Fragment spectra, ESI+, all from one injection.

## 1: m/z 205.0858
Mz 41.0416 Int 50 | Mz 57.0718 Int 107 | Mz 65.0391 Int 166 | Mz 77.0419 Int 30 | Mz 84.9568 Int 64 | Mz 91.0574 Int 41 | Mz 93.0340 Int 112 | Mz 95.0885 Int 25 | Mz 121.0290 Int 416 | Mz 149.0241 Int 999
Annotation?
Ion formula C12H13O3+; adduct and structure open. Confidence 1.00. tR 7.0 min.
Peak assignments: m/z 65.0391 C5H5+; m/z 93.0340 C6H5O+; m/z 121.0290 C7H5O2+ (C5H8O lost); m/z 149.0241 C8H5O3+ (C4H8 lost)

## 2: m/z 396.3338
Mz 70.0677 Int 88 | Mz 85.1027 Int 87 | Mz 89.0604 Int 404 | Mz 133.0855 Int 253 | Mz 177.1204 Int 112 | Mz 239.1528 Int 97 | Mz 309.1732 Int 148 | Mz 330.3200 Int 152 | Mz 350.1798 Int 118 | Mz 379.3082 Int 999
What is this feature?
Ion C20H46NO6+, likely [M+NH4]+ of C20H42O6; structure open. Confidence 0.93. tR 7.3 min.
Peak assignments: m/z 89.0604 C4H9O2+; m/z 133.0855 C6H13O3+; m/z 379.3082 C20H43O6+ (NH3 lost)
Ranked candidates for C20H42O6 [M+NH4]+: 2-[2-[2-[2-(2-decoxyethoxy)ethoxy]ethoxy]ethoxy]ethanol, CCCCCCCCCCOCCOCCOCCOCCOCCO 0.45; CCCCCCC(C)CCOCCOCCOCCOCCOCCO 0.07; CCC(C)CCCCCCOCCOCCOCCOCCOCCO 0.06; CC(C)CCCC(C)CCOCCOCCOCCOCCOCCO 0.05; CC(C)CCCCCCCOCCOCCOCCOCCOCCO 0.03; none of these 0.34

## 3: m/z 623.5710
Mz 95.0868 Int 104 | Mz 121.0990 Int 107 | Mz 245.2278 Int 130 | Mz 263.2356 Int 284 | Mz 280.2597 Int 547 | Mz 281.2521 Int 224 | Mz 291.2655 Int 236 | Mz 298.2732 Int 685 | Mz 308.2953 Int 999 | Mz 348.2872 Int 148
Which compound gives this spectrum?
Not annotated. tR 7.4 min.

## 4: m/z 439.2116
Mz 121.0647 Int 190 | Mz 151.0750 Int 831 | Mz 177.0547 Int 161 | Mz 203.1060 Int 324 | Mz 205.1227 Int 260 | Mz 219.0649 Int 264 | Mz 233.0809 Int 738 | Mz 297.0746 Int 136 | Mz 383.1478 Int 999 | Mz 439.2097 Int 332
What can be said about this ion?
Ion C26H31O6+, likely [M+H]+ of C26H30O6; structure open. Confidence 0.98. tR 7.4 min.
Peak assignments: m/z 121.0647 C8H9O+; m/z 151.0750 C9H11O2+; m/z 177.0547 C10H9O3+; m/z 203.1060 C13H15O2+; m/z 205.1227 C13H17O2+; m/z 219.0649 C12H11O4+; m/z 233.0809 C13H13O4+; m/z 297.0746 C17H13O5+; m/z 383.1478 C22H23O6+ (C4H8 lost); m/z 439.2097 C26H31O6+ precursor

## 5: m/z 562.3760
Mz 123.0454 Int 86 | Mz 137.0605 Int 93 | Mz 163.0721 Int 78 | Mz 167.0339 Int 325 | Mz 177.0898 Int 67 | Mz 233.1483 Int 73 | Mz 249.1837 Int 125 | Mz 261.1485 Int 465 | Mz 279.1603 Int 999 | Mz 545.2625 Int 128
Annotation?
Ion C32H52NO7+, likely [M+NH4]+ of C32H48O7; structure open. Confidence 0.95. tR 7.4 min.
Peak assignments: m/z 137.0605 C8H9O2+; m/z 167.0339 C8H7O4+; m/z 249.1837 C16H25O2+; m/z 261.1485 C16H21O3+; m/z 279.1603 C16H23O4+

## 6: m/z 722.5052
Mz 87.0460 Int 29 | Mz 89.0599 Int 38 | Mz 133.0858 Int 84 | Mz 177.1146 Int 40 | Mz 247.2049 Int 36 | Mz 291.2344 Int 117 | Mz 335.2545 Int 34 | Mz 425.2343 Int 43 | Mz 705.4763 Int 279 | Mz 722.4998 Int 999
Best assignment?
Ion C37H72NO12+, likely [M+NH4]+ of C37H68O12; structure open. Confidence 0.96. tR 7.5 min.
Peak assignments: m/z 89.0599 C4H9O2+; m/z 133.0858 C6H13O3+; m/z 177.1146 C11H15NO+•; m/z 247.2049 C17H27O+; m/z 705.4763 C37H69O12+ (NH3 lost); m/z 722.4998 C37H72NO12+ precursor
Ranked candidates for C37H68O12 [M+NH4]+: CCCCCCCCCc1ccc(OCCOCCOCCOCCOCCOCCOCCOCCOCCOCCOCCO)cc1 0.42; CCCCCCC(C)(C)c1ccc(OCCOCCOCCOCCOCCOCCOCCOCCOCCOCCOCCO)cc1 0.16; CCC(C)CCC(CC)c1ccc(OCCOCCOCCOCCOCCOCCOCCOCCOCCOCCOCCO)cc1 0.05; none of these 0.37

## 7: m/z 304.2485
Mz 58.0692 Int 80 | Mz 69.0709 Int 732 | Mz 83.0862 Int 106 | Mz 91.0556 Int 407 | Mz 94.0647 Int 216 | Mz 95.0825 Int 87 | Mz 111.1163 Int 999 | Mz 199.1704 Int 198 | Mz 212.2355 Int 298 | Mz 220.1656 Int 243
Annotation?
Ion formula C16H34NO4+; adduct and structure open. Confidence 0.99. tR 7.5 min.
Peak assignments: m/z 69.0709 C5H9+; m/z 83.0862 C6H11+; m/z 111.1163 C8H15+; m/z 199.1704 C12H23O2+

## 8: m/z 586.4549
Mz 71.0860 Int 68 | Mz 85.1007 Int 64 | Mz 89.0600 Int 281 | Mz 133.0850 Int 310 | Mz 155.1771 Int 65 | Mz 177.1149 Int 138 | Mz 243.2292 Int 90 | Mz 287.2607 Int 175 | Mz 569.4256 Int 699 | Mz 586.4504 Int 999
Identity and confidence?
Ion formula C29H64NO10+; adduct and structure open. Confidence 0.95. tR 7.6 min.
Peak assignments: m/z 71.0860 C5H11+; m/z 85.1007 C6H13+; m/z 89.0600 C4H9O2+; m/z 133.0850 C6H13O3+; m/z 177.1149 C11H15NO+•; m/z 287.2607 C20H33N+•; m/z 569.4256 C29H61O10+ (NH3 lost); m/z 586.4504 C29H64NO10+ precursor

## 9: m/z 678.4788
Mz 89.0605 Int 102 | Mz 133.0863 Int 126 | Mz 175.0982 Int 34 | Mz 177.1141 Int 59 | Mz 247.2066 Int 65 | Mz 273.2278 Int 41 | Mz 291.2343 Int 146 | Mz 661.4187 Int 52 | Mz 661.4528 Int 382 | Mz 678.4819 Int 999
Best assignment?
Ion C35H68NO11+, likely [M+NH4]+ of C35H64O11; structure open. Confidence 0.96. tR 7.6 min.
Peak assignments: m/z 89.0605 C4H9O2+; m/z 133.0863 C6H13O3+; m/z 177.1141 C11H15NO+•; m/z 247.2066 C17H27O+; m/z 661.4528 C35H65O11+ (NH3 lost); m/z 678.4819 C35H68NO11+ precursor
Ranked candidates for C35H64O11 [M+NH4]+: CCCCCCCCCc1ccc(OCCOCCOCCOCCOCCOCCOCCOCCOCCOCCO)cc1 0.49; CCCCCCCCCc1ccccc1OCCOCCOCCOCCOCCOCCOCCOCCOCCOCCO 0.09; CCC(C)CCC(CC)c1ccc(OCCOCCOCCOCCOCCOCCOCCOCCOCCOCCO)cc1 0.04; CC(C)C(C)CC(C)(C)c1ccc(OCCOCCOCCOCCOCCOCCOCCOCCOCCOCCO)cc1 0.04; none of these 0.34

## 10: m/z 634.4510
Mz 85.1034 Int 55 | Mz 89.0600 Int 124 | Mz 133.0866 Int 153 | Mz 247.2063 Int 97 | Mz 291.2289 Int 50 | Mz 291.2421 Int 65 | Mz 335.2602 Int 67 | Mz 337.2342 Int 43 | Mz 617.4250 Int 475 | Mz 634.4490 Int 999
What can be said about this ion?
[M+NH4]+ of C33H60O10: Nonoxynol-9, CCCCCCCCCc1ccc(OCCOCCOCCOCCOCCOCCOCCOCCOCCO)cc1, or an isomer much like it. Confidence 0.91. tR 7.6 min.
Peak assignments: m/z 89.0600 C4H9O2+; m/z 133.0866 C6H13O3+; m/z 247.2063 C17H27O+; m/z 617.4250 C33H61O10+ (NH3 lost); m/z 634.4490 C33H64NO10+ precursor
Ranked candidates for C33H60O10 [M+NH4]+: Nonoxynol-9, CCCCCCCCCc1ccc(OCCOCCOCCOCCOCCOCCOCCOCCOCCO)cc1 0.49; CCC(C)CCC(CC)c1ccc(OCCOCCOCCOCCOCCOCCOCCOCCOCCO)cc1 0.07; CCC(C)CC(C)(CC)c1ccc(OCCOCCOCCOCCOCCOCCOCCOCCOCCO)cc1 0.06; CCCCCCC(C)(C)c1ccc(OCCOCCOCCOCCOCCOCCOCCOCCOCCO)cc1 0.05; none of these 0.33

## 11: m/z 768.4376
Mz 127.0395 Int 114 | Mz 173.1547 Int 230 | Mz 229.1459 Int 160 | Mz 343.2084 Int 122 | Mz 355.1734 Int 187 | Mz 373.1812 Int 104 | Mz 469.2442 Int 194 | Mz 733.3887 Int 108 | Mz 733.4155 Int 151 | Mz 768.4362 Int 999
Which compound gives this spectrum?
Ion formula C36H66NO16+; adduct and structure open. Confidence 0.99. tR 7.6 min.
Peak assignments: m/z 127.0395 C6H7O3+; m/z 173.1547 C10H21O2+; m/z 229.1459 C15H19NO+•; m/z 355.1734 C18H27O7+; m/z 373.1812 C25H25O3+; m/z 768.4362 C36H66NO16+ precursor

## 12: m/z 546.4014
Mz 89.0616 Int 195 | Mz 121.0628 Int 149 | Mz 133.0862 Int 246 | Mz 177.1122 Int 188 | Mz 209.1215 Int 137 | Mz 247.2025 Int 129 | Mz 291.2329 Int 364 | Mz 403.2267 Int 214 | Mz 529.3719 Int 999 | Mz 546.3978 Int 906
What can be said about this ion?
Ion C29H56NO8+, likely [M+NH4]+ of C29H52O8; structure open. Confidence 0.96. tR 7.6 min.
Peak assignments: m/z 209.1215 C15H15N+•; m/z 291.2329 C19H31O2+; m/z 529.3719 C29H53O8+ (NH3 lost); m/z 546.3978 C29H56NO8+ precursor
Ranked candidates for C29H52O8 [M+NH4]+: CCCCCCC(C)(C)c1ccc(OCCOCCOCCOCCOCCOCCOCCO)cc1 0.31; CCCCCCCCCc1ccc(OCCOCCOCCOCCOCCOCCOCCO)cc1 0.15; CCC(C)CCC(CC)c1ccc(OCCOCCOCCOCCOCCOCCOCCO)cc1 0.05; CC(C)CCCCCCc1ccc(OCCOCCOCCOCCOCCOCCOCCO)cc1 0.04; none of these 0.45

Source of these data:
Source given for the study: unidentified soil organisms
Mass spectrometer: TripleTOF 5600
Method: positive mode, TripleTOF 5600
Material: soil
Dataset: Nitrogen deposition soil samples
MassIVE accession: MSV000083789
